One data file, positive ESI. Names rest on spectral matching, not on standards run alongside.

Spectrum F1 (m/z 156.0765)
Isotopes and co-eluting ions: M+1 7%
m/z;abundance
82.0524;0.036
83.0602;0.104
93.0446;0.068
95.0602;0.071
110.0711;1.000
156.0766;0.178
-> C6H9N3O2, seen as [M+H]+. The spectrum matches histidine, C(=O)(O)C(N)Cc1cnc[nH]1 (MSI level 2). (Carboxylic acids and derivatives). RT 12.3 min. Energy setting: 50.
Fragment ions: 83.0602 C4H7N2+ (piece *Cc1cnc[nH]1) | 93.0446 C5H5N2+ (loss of CH5NO2) | 95.0602 C5H7N2+ (loss of CH3NO2) | 110.0711 C5H8N3+ histidine immonium | 156.0766 C6H10N3O2+ (precursor)

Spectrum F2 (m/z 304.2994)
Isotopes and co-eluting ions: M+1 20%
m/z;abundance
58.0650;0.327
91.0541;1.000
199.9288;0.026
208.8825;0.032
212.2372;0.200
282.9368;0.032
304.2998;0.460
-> Composition C21H38N+; not identified further. Likely class: Benzene and substituted derivatives. RT 12.3 min. Energy setting: 50.
Fragment ions: 58.0650 C3H8N+ | 91.0541 C7H7+ | 212.2372 C14H30N+ (loss of C7H8) | 304.2998 C21H38N+ (precursor)

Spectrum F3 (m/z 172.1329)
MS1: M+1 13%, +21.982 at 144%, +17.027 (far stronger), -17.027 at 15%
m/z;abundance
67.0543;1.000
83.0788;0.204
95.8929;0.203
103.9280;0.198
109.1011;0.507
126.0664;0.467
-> Composition C9H18NO2+; not identified further. RT 12.3 min. Energy setting: 50.
Fragment ions: 67.0543 C5H7+ | 109.1011 C8H13+ (loss of CH5NO2)

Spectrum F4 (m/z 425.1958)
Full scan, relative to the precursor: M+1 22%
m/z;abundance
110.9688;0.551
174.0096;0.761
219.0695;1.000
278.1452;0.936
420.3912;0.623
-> Not annotated. RT 12.3 min. Energy setting: 50.

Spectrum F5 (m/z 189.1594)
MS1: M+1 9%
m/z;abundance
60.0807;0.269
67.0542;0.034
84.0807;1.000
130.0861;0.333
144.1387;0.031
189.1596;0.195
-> [M+H]+ of Nepsilon,nepsilon,nepsilon-trimethyllysine (C9H20N2O2); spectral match. C[N+](C)(C)CCCCC(N)C(=O)[O-]. (Organic acids and derivatives > Carboxylic acids and derivatives). RT 12.3 min. Energy setting: 50.
Fragment ions: 60.0807 C3H10N+ protonated trimethylamine | 67.0542 C5H7+ | 84.0807 C5H10N+ | 130.0861 C6H12NO2+ (loss of C3H9N) | 144.1387 C8H18NO+ (loss of CH3NO) | 189.1596 C9H21N2O2+ (precursor)

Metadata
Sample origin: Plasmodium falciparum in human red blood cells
Acquired on: Thermo Orbitrap Exploris 240
This injection: material: red blood cells; strain: PfD7-GFP; treatment: vehicle (DMSO); health: infected; time: 8 h; chromatography: HILIC; Atlantis Premier BEH Z-HILIC (100 x 2.1mm, 1.7um)
Data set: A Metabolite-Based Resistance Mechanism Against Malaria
